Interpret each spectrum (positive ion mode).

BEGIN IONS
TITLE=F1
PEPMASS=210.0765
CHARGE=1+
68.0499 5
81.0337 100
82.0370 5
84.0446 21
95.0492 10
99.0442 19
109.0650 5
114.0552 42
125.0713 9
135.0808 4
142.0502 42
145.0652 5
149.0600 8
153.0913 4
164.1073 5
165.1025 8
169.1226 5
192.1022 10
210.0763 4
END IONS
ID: Ion formula C10H12NO4+; adduct and structure open. Class: Carboxylic acids and derivatives. Confidence 1.00. RT 2.1 min.
Assigned peaks: 68.0499 = C4H6N+ | 81.0337 = C5H5O+ | 84.0446 = C4H6NO+ | 95.0492 = C6H7O+ | 99.0442 = C5H7O2+ | 109.0650 = C7H9O+ | 114.0552 = C5H8NO2+ (loss of C5H4O2) | 135.0808 = C9H11O+ (loss of CHNO3) | 142.0502 = C6H8NO3+ (loss of C4H4O) | 149.0600 = C9H9O2+ (loss of CH3NO2) | 210.0763 = precursor

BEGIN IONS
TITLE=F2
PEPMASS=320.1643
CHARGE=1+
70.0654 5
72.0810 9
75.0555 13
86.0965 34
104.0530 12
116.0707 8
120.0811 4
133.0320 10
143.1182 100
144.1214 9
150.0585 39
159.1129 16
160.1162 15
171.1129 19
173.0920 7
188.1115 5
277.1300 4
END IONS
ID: C13H26N3O4S+; most likely C13H25N3O4S as [M+H]+. No structure assigned. Confidence 0.98. RT 2.1 min.
Structure candidates for C13H25N3O4S [M+H]+, most likely first: Gly-Ile-Met, CCC(C)C(NC(=O)CN)C(=O)NC(CCSC)C(=O)O, p=0.18 | none of these, p=0.82
Assigned peaks: 70.0654 = C4H8N+ | 72.0810 = C4H10N+ | 75.0555 = C2H7N2O+ | 86.0965 = C5H12N+ | 104.0530 = C4H10NS+ | 116.0707 = C5H10NO2+ | 120.0811 = C8H10N+ | 133.0320 = C5H9O2S+ | 143.1182 = C7H15N2O+ | 150.0585 = C5H12NO2S+ | 159.1129 = C7H15N2O2+ | 160.1162 = C8H18NS+ | 171.1129 = C8H15N2O2+ | 173.0920 = C7H13N2O3+ | 188.1115 = C9H18NOS+

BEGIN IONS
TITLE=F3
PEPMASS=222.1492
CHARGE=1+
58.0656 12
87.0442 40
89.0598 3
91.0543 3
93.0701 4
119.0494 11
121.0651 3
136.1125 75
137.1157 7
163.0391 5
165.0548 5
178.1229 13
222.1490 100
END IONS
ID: Ion formula C13H20NO2+; adduct and structure open. Confidence 0.99. RT 2.2 min.
Assigned peaks: 58.0656 = C3H8N+ | 87.0442 = C4H7O2+ | 91.0543 = C7H7+ | 93.0701 = C7H9+ | 119.0494 = C8H7O+ | 121.0651 = C8H9O+ | 136.1125 = C9H14N+ (loss of C4H6O2) | 178.1229 = C11H16NO+ (loss of C2H4O) | 222.1490 = precursor

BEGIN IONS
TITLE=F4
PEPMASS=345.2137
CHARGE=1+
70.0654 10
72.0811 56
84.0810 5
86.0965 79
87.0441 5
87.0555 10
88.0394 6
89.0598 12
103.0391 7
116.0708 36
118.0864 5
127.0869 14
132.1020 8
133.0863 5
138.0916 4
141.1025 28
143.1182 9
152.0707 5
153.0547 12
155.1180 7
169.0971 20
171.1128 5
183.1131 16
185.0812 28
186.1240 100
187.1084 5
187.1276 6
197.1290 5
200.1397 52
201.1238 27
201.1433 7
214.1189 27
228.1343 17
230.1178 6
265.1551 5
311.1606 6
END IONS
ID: C15H29N4O5+; most likely C15H28N4O5 as [M+H]+. No structure assigned. Confidence 0.98. RT 2.2 min.
Assigned peaks: 70.0654 = C4H8N+ | 72.0811 = C4H10N+ | 84.0810 = C5H10N+ | 86.0965 = C5H12N+ | 87.0441 = C4H7O2+ | 87.0555 = C3H7N2O+ | 88.0394 = C3H6NO2+ | 89.0598 = C4H9O2+ | 103.0391 = C4H7O3+ | 116.0708 = C5H10NO2+ | 118.0864 = C5H12NO2+ | 127.0869 = C6H11N2O+ | 132.1020 = C6H14NO2+ | 133.0863 = C6H13O3+ | 138.0916 = C8H12NO+ | 141.1025 = C7H13N2O+ | 143.1182 = C7H15N2O+ | 152.0707 = C8H10NO2+ | 153.0547 = C8H9O3+ | 155.1180 = C8H15N2O+ | 169.0971 = C8H13N2O2+ | 171.1128 = C8H15N2O2+ | 183.1131 = C9H15N2O2+ | 185.0812 = C9H13O4+ | 186.1240 = C8H16N3O2+ | 187.1084 = C8H15N2O3+ | 197.1290 = C10H17N2O2+ | 200.1397 = C9H18N3O2+ | 201.1238 = C9H17N2O3+ | 214.1189 = C9H16N3O3+ | 228.1343 = C10H18N3O3+ | 230.1178 = C14H16NO2+ | 265.1551 = C14H21N2O3+ (loss of CH8N2O2)

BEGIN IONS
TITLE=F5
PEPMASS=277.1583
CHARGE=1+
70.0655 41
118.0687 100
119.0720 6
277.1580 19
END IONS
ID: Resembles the [M+H]+ spectrum of Met-Leu (CSCCC(N)C(=O)NC(CC(C)C)C(=O)O, m/z 263.1424); the precursor differs by +CH2. Ion C12H25N2O3S+, neutral C12H24N2O3S. Suggests one more CH2 (methylated form or homolog). RT 2.2 min.
Assigned peaks: 70.0655 = C4H8N+ | 118.0687 = C5H12NS+ | 277.1580 = precursor

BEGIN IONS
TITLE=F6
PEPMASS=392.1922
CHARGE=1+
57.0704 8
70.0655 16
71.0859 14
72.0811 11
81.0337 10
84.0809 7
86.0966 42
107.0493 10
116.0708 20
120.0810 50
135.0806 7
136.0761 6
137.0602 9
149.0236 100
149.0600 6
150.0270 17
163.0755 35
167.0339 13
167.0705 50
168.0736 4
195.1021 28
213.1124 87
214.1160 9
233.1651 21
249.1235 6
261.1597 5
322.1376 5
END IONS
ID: Ion formula C17H30NO9+; adduct and structure open. Confidence 0.98. RT 2.2 min.
Assigned peaks: 57.0704 = C4H9+ | 71.0859 = C5H11+ | 81.0337 = C5H5O+ | 107.0493 = C7H7O+ | 135.0806 = C9H11O+ | 137.0602 = C8H9O2+ | 149.0236 = C8H5O3+ | 149.0600 = C9H9O2+ | 163.0755 = C10H11O2+ | 167.0339 = C8H7O4+ | 167.0705 = C9H11O3+ | 195.1021 = C11H15O3+ | 213.1124 = C11H17O4+

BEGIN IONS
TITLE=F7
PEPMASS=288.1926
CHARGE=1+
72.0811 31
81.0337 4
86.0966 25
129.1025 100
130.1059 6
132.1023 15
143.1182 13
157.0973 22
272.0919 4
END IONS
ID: C13H26N3O4+; most likely C13H25N3O4 as [M+H]+. No structure assigned. Class: Carboxylic acids and derivatives. Confidence 0.97. RT 2.2 min.
Structure candidates for C13H25N3O4 [M+H]+, most likely first: Gly-Val-Leu, CC(C)CC(NC(=O)C(NC(=O)CN)C(C)C)C(=O)O, p=0.32 | Gly-Val-Ile, CCC(C)C(NC(=O)C(NC(=O)CN)C(C)C)C(=O)O, p=0.07 | none of these, p=0.61
Assigned peaks: 72.0811 = C4H10N+ | 81.0337 = C5H5O+ | 86.0966 = C5H12N+ | 129.1025 = C6H13N2O+ | 132.1023 = C6H14NO2+ | 143.1182 = C7H15N2O+ | 157.0973 = C7H13N2O2+

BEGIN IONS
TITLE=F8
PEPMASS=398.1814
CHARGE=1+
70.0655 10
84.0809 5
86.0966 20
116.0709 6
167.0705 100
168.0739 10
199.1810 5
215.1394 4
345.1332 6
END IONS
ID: C19H28NO8+; most likely C19H24O8 as [M+NH4]+. No structure assigned. Confidence 0.92. RT 2.2 min.
Structure candidates for C19H24O8 [M+NH4]+, most likely first: 1,2-bis(4-hydroxy-3,5-dimethoxyphenyl)propane-1,3-diol, COc1cc(C(O)C(CO)c2cc(OC)c(O)c(OC)c2)cc(OC)c1O, p=0.08 | COc1cc(CO)ccc1OC(CO)C(O)c1cc(OC)c(O)c(OC)c1, p=0.05 | none of these, p=0.87
Assigned peaks: 167.0705 = C9H11O3+ | 345.1332 = C19H21O6+ (loss of 2 H2O + NH3)

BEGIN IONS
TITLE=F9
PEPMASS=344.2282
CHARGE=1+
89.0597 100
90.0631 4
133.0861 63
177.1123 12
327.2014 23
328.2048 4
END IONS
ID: C14H30O8, seen as [M+NH4]+; assigned to heptaethylene glycol, OCCOCCOCCOCCOCCOCCOCCO. Class: Organooxygen compounds. Confidence 0.96. RT 2.2 min.
Structure candidates for C14H30O8 [M+NH4]+, most likely first: heptaethylene glycol, OCCOCCOCCOCCOCCOCCOCCO, p=0.96 | none of these, p=0.04
Assigned peaks: 89.0597 = C4H9O2+ (*CCOCCO) | 133.0861 = C6H13O3+ (*CCOCCOCCO) | 177.1123 = C8H17O4+ (*CCOCCOCCOCCO) | 327.2014 = C14H31O8+ (loss of NH3)

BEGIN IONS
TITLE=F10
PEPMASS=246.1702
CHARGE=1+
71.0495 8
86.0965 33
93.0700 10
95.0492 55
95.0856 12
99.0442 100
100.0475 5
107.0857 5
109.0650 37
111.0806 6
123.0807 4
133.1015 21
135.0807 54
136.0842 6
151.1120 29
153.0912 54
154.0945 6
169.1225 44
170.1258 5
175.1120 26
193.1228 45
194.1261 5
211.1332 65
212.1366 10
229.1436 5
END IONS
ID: Ion formula C12H24NO4+; adduct and structure open. Confidence 1.00. RT 2.2 min.
Assigned peaks: 71.0495 = C4H7O+ | 93.0700 = C7H9+ | 95.0492 = C6H7O+ | 95.0856 = C7H11+ | 99.0442 = C5H7O2+ | 107.0857 = C8H11+ | 109.0650 = C7H9O+ | 111.0806 = C7H11O+ | 123.0807 = C8H11O+ | 133.1015 = C10H13+ | 135.0807 = C9H11O+ | 151.1120 = C10H15O+ (loss of C2H9NO3) | 153.0912 = C9H13O2+ (loss of C3H11NO2) | 169.1225 = C10H17O2+ (loss of C2H7NO2) | 175.1120 = C12H15O+ (loss of H9NO3) | 193.1228 = C12H17O2+ (loss of 2 H2O + NH3) | 211.1332 = C12H19O3+ (loss of H2O + NH3) | 229.1436 = C12H21O4+ (loss of NH3)

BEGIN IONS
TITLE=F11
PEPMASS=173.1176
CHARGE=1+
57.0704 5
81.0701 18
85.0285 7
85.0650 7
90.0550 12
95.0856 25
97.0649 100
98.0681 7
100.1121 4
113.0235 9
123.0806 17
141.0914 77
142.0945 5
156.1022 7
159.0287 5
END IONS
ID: Ion formula C9H17O3+; adduct and structure open. Confidence 1.00. RT 2.3 min.
Assigned peaks: 57.0704 = C4H9+ | 81.0701 = C6H9+ (loss of C3H8O3) | 85.0285 = C4H5O2+ (loss of C5H12O) | 85.0650 = C5H9O+ (loss of C4H8O2) | 95.0856 = C7H11+ (loss of C2H6O3) | 97.0649 = C6H9O+ (loss of C3H8O2) | 123.0806 = C8H11O+ (loss of CH6O2) | 141.0914 = C8H13O2+ (loss of CH4O)

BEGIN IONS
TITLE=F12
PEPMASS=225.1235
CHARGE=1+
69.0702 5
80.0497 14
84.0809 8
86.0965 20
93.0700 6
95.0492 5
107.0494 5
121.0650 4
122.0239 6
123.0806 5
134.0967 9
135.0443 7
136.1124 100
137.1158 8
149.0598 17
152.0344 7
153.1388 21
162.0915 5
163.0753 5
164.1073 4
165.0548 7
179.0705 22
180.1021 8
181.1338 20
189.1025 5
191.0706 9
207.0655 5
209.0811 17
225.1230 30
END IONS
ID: C11H17N2O3+; most likely C11H16N2O3 as [M+H]+. No structure assigned. Confidence 0.91. RT 2.3 min.
Structure candidates for C11H16N2O3 [M+H]+, most likely first: NCCCCCn1c(C=O)ccc1C(=O)O (in silico), p=0.12 | none of these, p=0.88
Assigned peaks: 69.0702 = C5H9+ | 80.0497 = C5H6N+ | 84.0809 = C5H10N+ | 86.0965 = C5H12N+ | 93.0700 = C7H9+ | 95.0492 = C6H7O+ | 107.0494 = C7H7O+ | 121.0650 = C8H9O+ | 122.0239 = C6H4NO2+ | 123.0806 = C8H11O+ | 134.0967 = C9H12N+ (loss of C2H5NO3) | 135.0443 = C8H7O2+ (loss of C3H10N2O) | 136.1124 = C9H14N+ (loss of C2H3NO3) | 149.0598 = C9H9O2+ (loss of C2H8N2O) | 152.0344 = C7H6NO3+ (loss of C4H11N) | 153.1388 = C9H17N2+ (loss of C2O3) | 162.0915 = C10H12NO+ (loss of CH5NO2) | 163.0753 = C10H11O2+ (loss of CH6N2O) | 164.1073 = C10H14NO+ (loss of CH3NO2) | 165.0548 = C9H9O3+ (loss of C2H8N2) | 179.0705 = C10H11O3+ (loss of CH6N2) | 180.1021 = C10H14NO2+ (loss of CH3NO) | 181.1338 = C10H17N2O+ (loss of CO2) | 189.1025 = C11H13N2O+ (loss of 2 H2O) | 225.1230 = precursor

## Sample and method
Source: Homo sapiens
MS platform: Q Exactive
Study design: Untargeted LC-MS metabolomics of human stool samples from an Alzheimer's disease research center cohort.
Material: stool
Dataset: U19 Stanford ADRC Samples
